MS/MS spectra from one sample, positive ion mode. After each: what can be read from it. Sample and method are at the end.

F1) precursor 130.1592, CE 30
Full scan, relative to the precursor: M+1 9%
strong (>30%): 88.112 [C5H14N+ (C3H6 lost)] 130.159 [C8H20N+ (precursor)]
medium (5-30%): 74.096 [C4H12N+ (C4H8 lost)]
weak (<5%): 84.044
Which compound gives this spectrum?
Ion formula C8H20N+; adduct and structure open. Class: Organonitrogen compounds. Elutes at 11.1 min.

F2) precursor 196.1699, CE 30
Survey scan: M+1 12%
strong (>30%): 196.170 [C12H22NO+ (precursor)]
weak (<5%): 81.070 [C6H9+ (C6H13NO lost)] 84.045 [C4H6NO+ (C8H16 lost)] 95.086 [C7H11+ (C5H11NO lost)]
What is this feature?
Ion formula C12H22NO+; adduct and structure open. Elutes at 10.9 min.

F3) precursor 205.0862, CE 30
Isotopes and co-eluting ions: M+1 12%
strong (>30%): 149.023 [C8H5O3+ (C4H8 lost)]
Best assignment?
Ion formula C12H13O3+; adduct and structure open. Elutes at 10.9 min.

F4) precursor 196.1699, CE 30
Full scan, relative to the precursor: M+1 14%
strong (>30%): 196.170 [C12H22NO+ (precursor)]
weak (<5%): 81.070 [C6H9+ (C6H13NO lost)] 84.045 [C4H6NO+ (C8H16 lost)] 95.086 [C7H11+ (C5H11NO lost)]
Best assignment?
Ion formula C12H22NO+; adduct and structure open. Elutes at 11.0 min.

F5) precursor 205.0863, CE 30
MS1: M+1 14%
strong (>30%): 149.023 [C8H5O3+ (C4H8 lost)]
Best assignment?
Ion formula C12H13O3+; adduct and structure open. Elutes at 10.9 min.
Chance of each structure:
  4-acetyl-2-prop-2-enoxybenzaldehyde, C=CCOc1cc(C(C)=O)ccc1C=O as [M+H]+, p=6%
  Monobutyl phthalate, CCCCOC(=O)c1ccccc1C(=O)O as [M+H-H2O]+, p=4%
  other, p=90%

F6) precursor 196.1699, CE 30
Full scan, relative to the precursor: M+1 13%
strong (>30%): 196.170 [C12H22NO+ (precursor)]
weak (<5%): 81.070 [C6H9+ (C6H13NO lost)] 84.044 [C4H6NO+ (C8H16 lost)] 95.086 [C7H11+ (C5H11NO lost)]
Best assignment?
Ion formula C12H22NO+; adduct and structure open. Elutes at 10.8 min.

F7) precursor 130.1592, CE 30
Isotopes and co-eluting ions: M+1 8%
strong (>30%): 88.112 [C5H14N+ (C3H6 lost)] 130.159 [C8H20N+ (precursor)]
medium (5-30%): 74.096 [C4H12N+ (C4H8 lost)]
What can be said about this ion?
Ion formula C8H20N+; adduct and structure open. Class: Organonitrogen compounds. Elutes at 10.8 min.

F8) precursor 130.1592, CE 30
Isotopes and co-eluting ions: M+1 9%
strong (>30%): 88.112 [C5H14N+ (C3H6 lost)] 130.159 [C8H20N+ (precursor)]
medium (5-30%): 74.096 [C4H12N+ (C4H8 lost)]
Best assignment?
Ion formula C8H20N+; adduct and structure open. Class: Organonitrogen compounds. Elutes at 11.0 min.

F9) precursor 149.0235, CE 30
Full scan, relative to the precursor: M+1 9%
strong (>30%): 149.024 [C8H5O3+ (precursor)]
medium (5-30%): 121.028 [C7H5O2+ (CO lost)] 121.039
weak (<5%): 93.033 [C6H5O+ (C2O2 lost)] 111.044
Best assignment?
Ion formula C8H5O3+; adduct and structure open. Elutes at 11.1 min.

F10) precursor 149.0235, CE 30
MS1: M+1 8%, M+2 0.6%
strong (>30%): 149.024 [C8H5O3+ (precursor)]
medium (5-30%): 121.029 [C7H5O2+ (CO lost)] 121.040
weak (<5%): 73.940 93.034 [C6H5O+ (C2O2 lost)] 111.044
What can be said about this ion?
Ion formula C8H5O3+; adduct and structure open. Elutes at 11.1 min.

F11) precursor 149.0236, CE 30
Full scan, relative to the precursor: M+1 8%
strong (>30%): 149.024 [C8H5O3+ (precursor)]
medium (5-30%): 121.029 [C7H5O2+ (CO lost)]
weak (<5%): 93.034 [C6H5O+ (C2O2 lost)] 111.044 121.039
What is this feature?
Ion formula C8H5O3+; adduct and structure open. Elutes at 10.9 min.

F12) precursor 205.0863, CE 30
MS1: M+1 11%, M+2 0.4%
strong (>30%): 149.023 [C8H5O3+ (C4H8 lost)]
weak (<5%): 121.029
Best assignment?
Ion formula C12H13O3+; adduct and structure open. Elutes at 10.9 min.

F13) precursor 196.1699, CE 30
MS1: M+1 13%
strong (>30%): 196.170 [C12H22NO+ (precursor)]
weak (<5%): 81.070 [C6H9+ (C6H13NO lost)] 84.044 [C4H6NO+ (C8H16 lost)] 95.086 [C7H11+ (C5H11NO lost)]
What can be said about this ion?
Ion formula C12H22NO+; adduct and structure open. Elutes at 11.0 min.

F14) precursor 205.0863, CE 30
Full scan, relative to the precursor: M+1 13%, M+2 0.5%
strong (>30%): 149.023 [C8H5O3+ (C4H8 lost)]
What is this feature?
Ion formula C12H13O3+; adduct and structure open. Elutes at 11.0 min.

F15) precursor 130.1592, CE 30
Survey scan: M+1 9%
strong (>30%): 88.112 [C5H14N+ (C3H6 lost)] 130.159 [C8H20N+ (precursor)]
medium (5-30%): 74.097 [C4H12N+ (C4H8 lost)]
What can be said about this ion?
Ion formula C8H20N+; adduct and structure open. Class: Organonitrogen compounds. Elutes at 11.0 min.

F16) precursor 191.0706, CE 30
strong (>30%): 149.024 [C8H5O3+ (C3H6 lost)]
weak (<5%): 130.973
Which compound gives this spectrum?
Ion formula C11H11O3+; adduct and structure open. Elutes at 10.9 min.
Chance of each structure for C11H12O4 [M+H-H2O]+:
  2-propoxycarbonylbenzoic acid, CCCOC(=O)c1ccccc1C(=O)O, p=30%
  other, p=70%

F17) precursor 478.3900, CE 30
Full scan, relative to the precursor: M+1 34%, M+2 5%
strong (>30%): 88.112 [C5H14N+]
weak (<5%): 80.948
Best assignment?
Best ion formula, uncertain: C29H52NO4+. Elutes at 11.1 min.

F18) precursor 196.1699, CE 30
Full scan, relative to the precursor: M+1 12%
strong (>30%): 196.170 [C12H22NO+ (precursor)]
weak (<5%): 81.070 [C6H9+ (C6H13NO lost)] 84.045 [C4H6NO+ (C8H16 lost)] 95.085 [C7H11+ (C5H11NO lost)]
Annotation?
Ion formula C12H22NO+; adduct and structure open. Elutes at 11.1 min.

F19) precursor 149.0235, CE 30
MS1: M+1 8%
strong (>30%): 149.023 [C8H5O3+ (precursor)]
medium (5-30%): 121.028 [C7H5O2+ (CO lost)] 121.039
weak (<5%): 93.033 [C6H5O+ (C2O2 lost)] 97.106 111.044
Annotation?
Ion formula C8H5O3+; adduct and structure open. Elutes at 11.0 min.

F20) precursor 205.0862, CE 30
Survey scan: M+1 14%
strong (>30%): 149.023 [C8H5O3+ (C4H8 lost)]
Best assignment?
Ion formula C12H13O3+; adduct and structure open. Elutes at 11.0 min.
Chance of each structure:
  4-acetyl-2-prop-2-enoxybenzaldehyde, C=CCOc1cc(C(C)=O)ccc1C=O as [M+H]+, p=6%
  Monobutyl phthalate, CCCCOC(=O)c1ccccc1C(=O)O as [M+H-H2O]+, p=4%
  other, p=90%

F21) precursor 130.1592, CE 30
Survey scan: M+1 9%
strong (>30%): 88.112 [C5H14N+ (C3H6 lost)] 130.159 [C8H20N+ (precursor)]
medium (5-30%): 74.096 [C4H12N+ (C4H8 lost)]
weak (<5%): 86.097
Identity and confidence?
Ion formula C8H20N+; adduct and structure open. Class: Organonitrogen compounds. Elutes at 11.0 min.

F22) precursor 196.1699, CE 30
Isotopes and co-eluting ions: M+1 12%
strong (>30%): 196.170 [C12H22NO+ (precursor)]
weak (<5%): 81.070 [C6H9+ (C6H13NO lost)] 84.044 [C4H6NO+ (C8H16 lost)] 95.086 [C7H11+ (C5H11NO lost)]
Best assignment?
Ion formula C12H22NO+; adduct and structure open. Elutes at 11.0 min.

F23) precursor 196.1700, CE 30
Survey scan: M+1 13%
strong (>30%): 196.170 [C12H22NO+ (precursor)]
weak (<5%): 81.070 [C6H9+ (C6H13NO lost)] 84.045 [C4H6NO+ (C8H16 lost)] 95.086 [C7H11+ (C5H11NO lost)]
Which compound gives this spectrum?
Ion formula C12H22NO+; adduct and structure open. Elutes at 10.9 min.

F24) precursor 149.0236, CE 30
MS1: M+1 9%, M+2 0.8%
strong (>30%): 149.023 [C8H5O3+ (precursor)]
medium (5-30%): 121.029 [C7H5O2+ (CO lost)] 121.039
weak (<5%): 83.041 92.879 93.034 [C6H5O+ (C2O2 lost)] 111.044 121.008 140.884
What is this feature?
Ion formula C8H5O3+; adduct and structure open. Elutes at 10.9 min.

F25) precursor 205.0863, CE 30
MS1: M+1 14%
strong (>30%): 149.024 [C8H5O3+ (C4H8 lost)]
Best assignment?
Ion formula C12H13O3+; adduct and structure open. Elutes at 11.1 min.
Chance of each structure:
  4-acetyl-2-prop-2-enoxybenzaldehyde, C=CCOc1cc(C(C)=O)ccc1C=O as [M+H]+, p=6%
  Monobutyl phthalate, CCCCOC(=O)c1ccccc1C(=O)O as [M+H-H2O]+, p=4%
  other, p=90%

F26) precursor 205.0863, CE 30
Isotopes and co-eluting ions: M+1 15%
strong (>30%): 149.023 [C8H5O3+ (C4H8 lost)]
What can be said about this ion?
Ion formula C12H13O3+; adduct and structure open. Elutes at 11.1 min.
Chance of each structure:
  4-acetyl-2-prop-2-enoxybenzaldehyde, C=CCOc1cc(C(C)=O)ccc1C=O as [M+H]+, p=6%
  Monobutyl phthalate, CCCCOC(=O)c1ccccc1C(=O)O as [M+H-H2O]+, p=4%
  other, p=90%

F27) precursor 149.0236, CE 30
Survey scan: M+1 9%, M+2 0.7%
strong (>30%): 149.024 [C8H5O3+ (precursor)]
medium (5-30%): 121.028 [C7H5O2+ (CO lost)] 121.040
weak (<5%): 93.034 [C6H5O+ (C2O2 lost)] 111.044 113.974 140.947
Annotation?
Ion formula C8H5O3+; adduct and structure open. Elutes at 11.0 min.

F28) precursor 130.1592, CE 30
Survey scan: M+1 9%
strong (>30%): 88.112 [C5H14N+ (C3H6 lost)] 130.159 [C8H20N+ (precursor)]
medium (5-30%): 74.097 [C4H12N+ (C4H8 lost)]
weak (<5%): 86.097
Best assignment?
Ion formula C8H20N+; adduct and structure open. Class: Organonitrogen compounds. Elutes at 11.1 min.

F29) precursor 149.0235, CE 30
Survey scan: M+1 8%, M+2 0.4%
strong (>30%): 149.024 [C8H5O3+ (precursor)]
medium (5-30%): 121.028 [C7H5O2+ (CO lost)] 121.040
weak (<5%): 93.034 [C6H5O+ (C2O2 lost)] 111.044 116.033
What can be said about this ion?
Ion formula C8H5O3+; adduct and structure open. Elutes at 11.0 min.

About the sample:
Species: Arabidopsis thaliana
Mass spectrometer: Thermo Q Exactive HF hybrid Orbitrap
Sample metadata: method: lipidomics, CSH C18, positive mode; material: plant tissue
Dataset: Arabidopsis Nit1 knockout metabolomics
